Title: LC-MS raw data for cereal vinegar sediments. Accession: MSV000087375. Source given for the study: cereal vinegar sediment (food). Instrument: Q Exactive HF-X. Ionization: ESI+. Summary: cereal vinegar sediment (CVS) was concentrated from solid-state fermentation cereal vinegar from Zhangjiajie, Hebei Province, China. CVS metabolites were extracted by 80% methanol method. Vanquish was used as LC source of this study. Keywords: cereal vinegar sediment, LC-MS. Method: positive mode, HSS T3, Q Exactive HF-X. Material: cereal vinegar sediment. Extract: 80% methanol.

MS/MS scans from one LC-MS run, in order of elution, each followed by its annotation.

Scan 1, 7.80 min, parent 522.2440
**Vs (over 70%)** 213.1240 [C10H17N2O3+]
**S (30 to 70%)** 70.0659 [C4H8N+] 295.1451 [C18H19N2O2+] 325.1558 [C19H21N2O3+] 343.1659 [C19H23N2O4+]
**M (10 to 30%)** 116.0711 [C5H10NO2+] 197.1291 [C10H17N2O2+] 264.1237 [C14H18NO4+] 438.2037 [C24H28N3O5+ loss of CH8O4] 468.2155 [C25H30N3O6+ loss of 3 H2O] 486.2248 [C25H32N3O7+ loss of 2 H2O]
**W (up to 10%)** 86.0972 [C5H12N+] 169.1340 [C9H17N2O+] 323.1405
-> Ion C25H36N3O9+, likely [M+H]+ of C25H35N3O9; structure open. Likely class: Carboxylic acids and derivatives. (p = 0.96).
Chance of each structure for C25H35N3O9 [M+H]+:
O=C(CNC(Cc1ccccc1)C(=O)N1CCCC1C(=O)N1CCCC1C(=O)O)C(O)C(O)C(O)CO (in silico), p=0.16
not listed, p=0.84

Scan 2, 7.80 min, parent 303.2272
**Vs (over 70%)** 86.0972 [C5H12N+] 144.1023 [C7H14NO2+]
**S (30 to 70%)** 96.0450 [C5H6NO+] 136.1125 [C9H14N+] 164.1075 [C10H14NO+] 285.2184 [C15H29N2O3+ loss of H2O]
**M (10 to 30%)** 70.0659 [C4H8N+] 72.0816 [C4H10N+] 132.1024 [C6H14NO2+] 137.0601 [C8H9O2+] 178.0868 258.1355 267.2072 [C15H27N2O2+ loss of 2 H2O] 275.1397
-> Tentative composition C15H31N2O4+. (p = 0.55)

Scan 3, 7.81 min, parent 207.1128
**Vs (over 70%)** 147.0919 [C9H11N2+ loss of C2H4O2]
**S (30 to 70%)** 207.1134 [C11H15N2O2+ (precursor)]
**W (up to 10%)** 119.0496 [C8H7O+ loss of C3H8N2O] 135.0807 137.1078 [C8H13N2+ loss of C3H2O2] 148.0956
-> Composition C11H15N2O2+; not identified further. (p = 0.99)

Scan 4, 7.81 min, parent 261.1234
**Vs (over 70%)** 261.1247 [C14H17N2O3+ (precursor)]
**S (30 to 70%)** 70.0659 [C4H8N+] 120.0813 [C8H10N+]
**M (10 to 30%)** 86.0609 [C4H8NO+] 86.0972 [C5H12N+] 136.0762 [C8H10NO+] 244.0972 [C14H14NO3+ loss of NH3]
**W (up to 10%)** 132.1026 133.0651 [C9H9O+] 197.1292 215.1191 [C13H15N2O+ loss of CH2O2] 216.1016 233.1288 [C13H17N2O2+ loss of CO] 243.1126
-> Composition C14H17N2O3+; not identified further. Likely class: Carboxylic acids and derivatives. Possibly formed in the source. (p = 1.00)

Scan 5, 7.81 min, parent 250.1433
**Vs (over 70%)** 250.1447 [C14H20NO3+ (precursor)]
**M (10 to 30%)** 119.0497 [C8H7O+] 147.0447 [C9H7O2+] 162.0912 [C10H12NO+ loss of C4H8O2] 176.0710 [C10H10NO2+ loss of C4H10O] 204.0670 204.1386 [C13H18NO+ loss of CH2O2] 232.0647 232.0980
**W (up to 10%)** 135.0447 [C8H7O2+] 204.1008 208.1340 [C12H18NO2+ loss of C2H2O] 232.1331 233.0444
-> Composition C14H20NO3+; not identified further. (p = 1.00)

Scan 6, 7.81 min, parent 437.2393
**Vs (over 70%)** 213.1239 [C10H17N2O3+]
**S (30 to 70%)** 70.0659 [C4H8N+]
**M (10 to 30%)** 116.0712 [C5H10NO2+]
**W (up to 10%)** 86.0972 197.1288 [C10H17N2O2+] 239.1396 437.2332
-> Ion C21H33N4O6+, likely [M+H]+ of C21H32N4O6; structure open. Likely class: Polypeptides. (p = 0.98).
Chance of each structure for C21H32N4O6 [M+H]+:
CCC(C)C(NC(=O)C1CCC(=O)N1)C(=O)N1CCCC1C(=O)N1CCCC1C(=O)O (in silico), p=0.07
CC(C)CC(NC(=O)C1CCC(=O)N1)C(=O)N1CCCC1C(=O)N1CCCC1C(=O)O (in silico), p=0.04
not listed, p=0.89

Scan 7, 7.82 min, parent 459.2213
**Vs (over 70%)** 339.1346 [C19H19N2O4+] 459.2242 [C21H32N4NaO6+ (precursor)]
**S (30 to 70%)** 362.1692 [C16H25N3NaO5+ loss of C5H7NO] 381.1455 399.1563 441.1665
**M (10 to 30%)** 70.0659 [C4H8N+] 72.0816 [C4H10N+] 86.0972 [C5H12N+] 235.1059 [C10H16N2NaO3+] 255.1350 [C12H19N2O4+] 344.1599 [C16H23N3NaO4+] 351.1351 411.1561
-> Ion C21H32N4NaO6+, likely [M+Na]+ of C21H32N4O6; structure open. Likely class: Polypeptides. This ion alone may not settle the call. (p = 0.91)

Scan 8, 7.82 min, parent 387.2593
**Vs (over 70%)** 72.0816 [C4H10N+]
**M (10 to 30%)** 70.0660 [C4H8N+] 81.0342 [C5H5O+] 86.0972 [C5H12N+] 157.0978 [C7H13N2O2+]
**W (up to 10%)** 116.0709 [C5H10NO2+] 129.1027 [C6H13N2O+] 132.1021 [C6H14NO2+] 194.1174 211.1451 [C11H19N2O2+] 231.1706 [C11H23N2O3+] 256.1645 369.1460 370.1283
-> Ion C18H35N4O5+, likely [M+H]+ of C18H34N4O5; structure open. (p = 0.98)

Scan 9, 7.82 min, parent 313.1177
**Vs (over 70%)** 313.1188 [C17H17N2O4+ (precursor)]
**S (30 to 70%)** 295.1088 [C17H15N2O3+ loss of H2O]
**M (10 to 30%)** 86.0972 193.0976 [C10H13N2O2+]
**W (up to 10%)** 70.0660 [C4H8N+] 72.0817 [C4H10N+] 105.0706 [C8H9+] 121.0653 [C8H9O+] 151.0395 [C8H7O3+] 209.0721 [C13H9N2O+] 226.0734 253.1187 267.1389 295.1631
-> Tentative composition C17H17N2O4+. (p = 0.82)

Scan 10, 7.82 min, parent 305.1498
**Vs (over 70%)** 305.1509 [C16H21N2O4+ (precursor)]
**M (10 to 30%)** 259.1445 [C15H19N2O2+ loss of CH2O2]
**W (up to 10%)** 70.0659 [C4H8N+] 81.0342 [C5H5O+] 86.0971 [C5H12N+] 112.0762 [C6H10NO+] 152.0710 [C8H10NO2+] 156.0812 [C11H10N+] 244.1333 [C15H18NO2+ loss of CH3NO2] 259.0537 273.0397 287.0546 287.1405 [C16H19N2O3+ loss of H2O] 288.1244 [C16H18NO4+ loss of NH3]
-> Tentative composition C16H21N2O4+. This ion alone may not settle the call. (p = 0.89)

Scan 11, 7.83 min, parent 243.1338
**Vs (over 70%)** 86.0972 [C5H12N+] 132.1023 [C6H14NO2+]
**S (30 to 70%)** 84.0451 [C4H6NO+] 197.1289 [C10H17N2O2+ loss of CH2O2]
**M (10 to 30%)** 141.0663
**W (up to 10%)** 70.0660 [C4H8N+] 113.0716 129.0664 [C5H9N2O2+] 133.1063 198.1318 243.1352 [C11H19N2O4+ (precursor)]
-> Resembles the [M+H]+ spectrum of Pyroglutamylvaline (CC(C)C(NC(=O)C1CCC(=O)N1)C(=O)O, m/z 229.1183); the precursor differs by +CH2. (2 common, 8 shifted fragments) That gives C11H18N2O4 ([M+H]+). Most simply one more CH2 (methylated form or homolog), position undetermined. The scaffold is a hypothesis.

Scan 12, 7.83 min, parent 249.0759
**Vs (over 70%)** 203.0899 231.0656 [C13H11O4+ loss of H2O]
**S (30 to 70%)** 159.0809 [C11H11O+ loss of C2H2O4] 187.0759 [C12H11O2+ loss of CH2O3] 189.0911 203.0702 [C12H11O3+ loss of CH2O2]
**M (10 to 30%)** 131.0860 [C10H11+] 157.0651 [C11H9O+ loss of C2H4O4] 161.0964 [C11H13O+ loss of C2O4] 169.0502 [C8H9O4+ loss of C5H4O] 202.0869 204.0799 [C12H12O3+•] 221.1000 231.1038
-> Composition C13H13O5+; not identified further. (p = 0.99)

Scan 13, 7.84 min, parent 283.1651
**Vs (over 70%)** 144.1023 [C7H14NO2+]
**S (30 to 70%)** 283.1692 [C14H23N2O4+ (precursor)]
**M (10 to 30%)** 177.1029 [C10H13N2O+] 195.1132 [C10H15N2O2+ loss of C4H8O2] 237.1240 [C12H17N2O3+ loss of C2H6O] 265.1552 [C14H21N2O3+ loss of H2O]
**W (up to 10%)** 84.0451 [C4H6NO+] 86.0972 88.0401 [C3H6NO2+] 171.0770 [C7H11N2O3+] 181.0618 187.0720 [C7H11N2O4+ loss of C7H12] 199.0719 [C8H11N2O4+ loss of C6H12] 255.1348 [C12H19N2O4+ loss of C2H4]
-> Tentative composition C14H23N2O4+. (p = 0.72)

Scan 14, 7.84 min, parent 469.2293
**Vs (over 70%)** 116.0711 [C5H10NO2+]
**S (30 to 70%)** 86.0971 [C5H12N+]
**M (10 to 30%)** 70.0659 [C4H8N+] 229.1553 [C11H21N2O3+]
**W (up to 10%)** 102.0555 [C4H8NO2+] 197.1292 213.0878 227.1033 241.0824 [C10H13N2O5+]
-> Composition C21H33N4O8+; not identified further. Likely class: Polypeptides. (p = 0.99)

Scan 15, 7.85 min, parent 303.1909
**Vs (over 70%)** 144.1023 [C7H14NO2+]
**S (30 to 70%)** 86.0972 [C5H12N+] 257.1864 [C13H25N2O3+ loss of CH2O2]
**M (10 to 30%)** 98.0971 [C6H12N+] 211.1811 [C12H23N2O+ loss of C2H4O4] 267.2072 285.2181
**W (up to 10%)** 70.0659 72.0816 [C4H10N+] 132.1025 [C6H14NO2+] 187.0876 [C11H11N2O+] 200.1286 [C10H18NO3+] 204.1237 [C9H18NO4+ loss of C5H9NO] 285.1252
-> Ion C14H27N2O5+, likely [M+H]+ of C14H26N2O5; structure open. Likely class: Carboxylic acids and derivatives. (p = 1.00).
Chance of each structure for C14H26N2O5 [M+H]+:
CCC(C)C(NC(=O)CNC(CC(C)C)C(=O)O)C(=O)O (in silico), p=0.04
CCC(C)C(NCC(=O)NC(CC(C)C)C(=O)O)C(=O)O (in silico), p=0.03
CC(C)CC(NCC(=O)NC(CC(C)C)C(=O)O)C(=O)O (in silico), p=0.03
not listed, p=0.90

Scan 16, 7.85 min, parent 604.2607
**Vs (over 70%)** 245.1138 [C10H17N2O5+]
**S (30 to 70%)** 70.0660 [C4H8N+] 120.0813 [C8H10N+]
**W (up to 10%)** 72.0815 84.0450 86.0973 [C5H12N+] 110.0716 116.0710 148.0606 156.0773 181.0976 213.1233 227.1037 [C10H15N2O4+] 350.1834
-> Composition C28H38N5O10+; not identified further. (p = 0.99)

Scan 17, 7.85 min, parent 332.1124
**Vs (over 70%)** 86.0971 [C5H12N+] 332.1130 [C17H18NO6+ (precursor)]
**S (30 to 70%)** 70.0659 [C4H8N+] 314.1031 [C17H16NO5+ loss of H2O] 314.1415
**M (10 to 30%)** 72.0817 [C4H10N+] 168.0659 [C8H10NO3+] 173.1288 177.0549 [C10H9O3+] 204.0669 [C11H10NO3+] 244.0320 245.0391 272.0923 [C15H14NO4+ loss of C2H4O2] 286.1086 [C16H16NO4+ loss of CH2O2]
-> Composition C17H18NO6+; not identified further. (p = 0.95)

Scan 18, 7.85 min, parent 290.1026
**Vs (over 70%)** 290.1037 [C15H16NO5+ (precursor)]
**S (30 to 70%)** 203.0349 [C11H7O4+ loss of C4H9NO] 204.0426 [C11H8O4+•] 230.1392 231.0656 [C13H11O4+ loss of C2H5NO] 244.0974 [C14H14NO3+ loss of CH2O2] 272.1276
**M (10 to 30%)** 86.0973 130.0508 [C5H8NO3+] 161.0602 [C10H9O2+] 177.0547 [C10H9O3+] 205.0500 [C11H9O4+ loss of C4H7NO] 262.1068 272.0918
-> Composition C15H16NO5+; not identified further. (p = 0.99)

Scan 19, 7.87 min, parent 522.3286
**Vs (over 70%)** 213.1240 [C10H17N2O3+]
**S (30 to 70%)** 70.0659 [C4H8N+]
**M (10 to 30%)** 86.0972 [C5H12N+] 116.0712 [C5H10NO2+] 169.1340 [C9H17N2O+] 197.1289 [C10H17N2O2+] 295.1455 343.1663 438.2054
**W (up to 10%)** 211.1449 [C11H19N2O2+] 232.1187 [C10H18NO5+] 264.1237 [C14H18NO4+] 279.1335 325.1564
-> Ion C26H44N5O6+, likely [M+H]+ of C26H43N5O6; structure open. Likely class: Polypeptides. (p = 0.99)

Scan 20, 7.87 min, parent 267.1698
**Vs (over 70%)** 207.1135 [C11H15N2O2+ loss of C3H8O] 224.1289 [C12H18NO3+ loss of C2H5N]
**S (30 to 70%)** 121.0655 [C8H9O+] 147.0922 [C9H11N2+] 154.0484 154.0867 [C8H12NO2+] 177.1028 [C10H13N2O+ loss of C4H10O2] 221.1655 [C13H21N2O+ loss of CH2O2] 249.1227 267.1718 [C14H23N2O3+ (precursor)]
**M (10 to 30%)** 74.0609 [C3H8NO+] 189.1033 [C11H13N2O+ loss of C3H10O2] 221.1295 [C12H17N2O2+ loss of C2H6O] 231.1140
-> Composition C14H23N2O3+; not identified further. (p = 1.00)

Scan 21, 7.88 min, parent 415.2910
**Vs (over 70%)** 86.0972 [C5H12N+]
**S (30 to 70%)** 70.0659 [C4H8N+] 129.1027 [C6H13N2O+] 171.1135 [C8H15N2O2+] 284.1980 [C14H26N3O3+]
**M (10 to 30%)** 84.0815 [C5H10N+] 116.0713 [C5H10NO2+] 126.0920 [C7H12NO+] 158.1184 [C8H16NO2+] 177.0547 [C10H9O3+] 245.1865 [C12H25N2O3+] 266.1869 [C14H24N3O2+]
**W (up to 10%)** 153.1030 [C8H13N2O+] 239.1036
-> Ion C20H39N4O5+, likely [M+H]+ of C20H38N4O5; structure open. (p = 1.00)

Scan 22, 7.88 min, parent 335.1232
**Vs (over 70%)** 178.0868 [C10H12NO2+]
**S (30 to 70%)** 192.1023 [C11H14NO2+] 289.1195 [C15H17N2O4+ loss of CH2O2]
**M (10 to 30%)** 70.0659 [C4H8N+] 120.0813 [C8H10N+] 121.0653 [C8H9O+] 186.0919 [C12H12NO+] 317.1516
**W (up to 10%)** 84.0452 [C4H6NO+] 132.0811 [C9H10N+] 221.0932 [C11H13N2O3+] 243.1139 [C14H15N2O2+ loss of C2H4O4] 271.1085 [C15H15N2O3+ loss of CH2O2 + H2O] 287.1397
-> Ion C16H19N2O6+, likely [M+H]+ of C16H18N2O6; structure open. (p = 0.86)

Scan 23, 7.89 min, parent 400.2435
**Vs (over 70%)** 144.1024 [C7H14NO2+] 229.1554 [C11H21N2O3+]
**S (30 to 70%)** 70.0659 [C4H8N+] 245.1138 [C10H17N2O5+]
**M (10 to 30%)** 86.0972 [C5H12N+] 116.0712 [C5H10NO2+] 154.0867 [C8H12NO2+] 267.1711 [C14H23N2O3+] 354.1515
**W (up to 10%)** 72.0814 [C4H10N+] 253.0802 255.1350 [C12H19N2O4+] 257.1862 [C13H25N2O3+] 382.1280
-> Ion C19H34N3O6+, likely [M+H]+ of C19H33N3O6; structure open. (p = 0.99)

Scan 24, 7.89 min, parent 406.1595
**Vs (over 70%)** 120.0812 [C8H10N+] 166.0867 [C9H12NO2+]
**S (30 to 70%)** 84.0451 [C4H6NO+]
**M (10 to 30%)** 70.0660 [C4H8N+] 86.0970 [C5H12N+] 195.0766 [C9H11N2O3+] 213.0878 [C9H13N2O4+]
**W (up to 10%)** 72.0814 [C4H10N+] 81.0343 [C5H5O+] 116.0709 [C5H10NO2+] 150.0921 [C9H12NO+] 241.0827 [C10H13N2O5+] 277.1189 [C14H17N2O4+] 388.1418
-> Composition C19H24N3O7+; not identified further. (p = 1.00)

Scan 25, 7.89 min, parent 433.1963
**Vs (over 70%)** 415.1887 [C22H27N2O6+ loss of H2O] 433.2011 [C22H29N2O7+ (precursor)]
**S (30 to 70%)** 372.1685 [C20H24N2O5+•] 373.1768 [C20H25N2O5+ loss of C2H4O2]
**M (10 to 30%)** 70.0659 [C4H8N+] 263.1397 [C14H19N2O3+] 357.1449 [C19H21N2O5+ loss of C3H8O2]
**W (up to 10%)** 86.0971 [C5H12N+] 187.1445 [C9H19N2O2+] 283.1446 [C17H19N2O2+] 343.1663 [C19H23N2O4+ loss of C3H6O3] 354.1565 [C17H24NO7+ loss of C5H5N] 371.1605 397.1776 [C22H25N2O5+ loss of 2 H2O]
-> Tentative composition C22H29N2O7+. (p = 0.84)

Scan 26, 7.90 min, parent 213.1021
**Vs (over 70%)** 195.0918 [C13H11N2+ loss of H2O] 213.1023 [C13H13N2O+ (precursor)]
**S (30 to 70%)** 70.0659 [C4H8N+] 177.1027 195.1127
**M (10 to 30%)** 135.0921
**W (up to 10%)** 116.0711 149.1077 151.0870 165.1027 196.0950
-> Ion C13H13N2O+, likely [M+H]+ of C13H12N2O; structure open. (p = 0.90).
Chance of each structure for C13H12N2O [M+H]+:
Cordysinin C, CC(O)c1nccc2c1[nH]c1ccccc12, p=0.11
not listed, p=0.89

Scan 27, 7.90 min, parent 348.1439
**Vs (over 70%)** 216.1027 [C13H14NO2+]
**S (30 to 70%)** 137.0601 [C8H9O2+] 312.1237 [C18H18NO4+ loss of 2 H2O] 348.1461 [C18H22NO6+ (precursor)]
**M (10 to 30%)** 70.0659 [C4H8N+] 86.0972 [C5H12N+] 97.0289 [C5H5O2+] 140.1438 183.1129 204.1028 [C12H14NO2+] 218.0817 [C12H12NO3+] 288.1218 300.1246 [C17H18NO4+ loss of CH4O2] 330.1354 [C18H20NO5+ loss of H2O]
-> Composition C18H22NO6+; not identified further. (p = 0.99)

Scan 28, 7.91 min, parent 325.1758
**Vs (over 70%)** 150.0919 [C9H12NO+] 211.1449 [C11H19N2O2+] 325.1768 [C16H25N2O5+ (precursor)]
**S (30 to 70%)** 70.0659 [C4H8N+] 72.0816 [C4H10N+] 86.0972 [C5H12N+] 112.0398 [C5H6NO2+] 178.0868 [C10H12NO2+] 237.1241 [C12H17N2O3+ loss of C4H8O2] 259.1241 265.1551 [C14H21N2O3+ loss of C2H4O2] 279.1713 [C15H23N2O3+ loss of CH2O2] 307.1307 307.1679
-> Composition C16H25N2O5+; not identified further. (p = 0.97)

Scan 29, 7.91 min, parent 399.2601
**Vs (over 70%)** 70.0659 [C4H8N+] 86.0972 [C5H12N+]
**S (30 to 70%)** 116.0712 [C5H10NO2+] 144.1026 [C7H14NO2+] 229.1557 [C11H21N2O3+] 353.1505
**M (10 to 30%)** 72.0816 [C4H10N+] 155.0816 [C7H11N2O2+] 171.1133 [C8H15N2O2+] 177.1025 [C10H13N2O+] 183.1498 [C10H19N2O+] 187.1085 [C8H15N2O3+] 197.0929 [C9H13N2O3+] 211.1450 [C11H19N2O2+]
-> Ion C19H35N4O5+, likely [M+H]+ of C19H34N4O5; structure open. Likely class: Polypeptides. (p = 0.96)

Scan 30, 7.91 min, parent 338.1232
**Vs (over 70%)** 292.1188 [C15H18NO5+ loss of CH2O2]
**S (30 to 70%)** 148.0761 [C9H10NO+] 228.1027 [C14H14NO2+]
**M (10 to 30%)** 97.0291 [C5H5O2+] 120.0813 [C8H10N+] 143.0583 144.1024 [C7H14NO2+] 145.1059 166.0868 [C9H12NO2+] 194.0817 [C10H12NO3+] 244.0975 [C14H14NO3+ loss of C2H6O4] 246.1131 [C14H16NO3+ loss of C2H4O4] 264.1235 [C14H18NO4+ loss of C2H2O3]
**W (up to 10%)** 274.1079 [C15H16NO4+ loss of CH2O2 + H2O]
-> Composition C16H20NO7+; not identified further. Likely class: Carboxylic acids and derivatives. (p = 1.00)
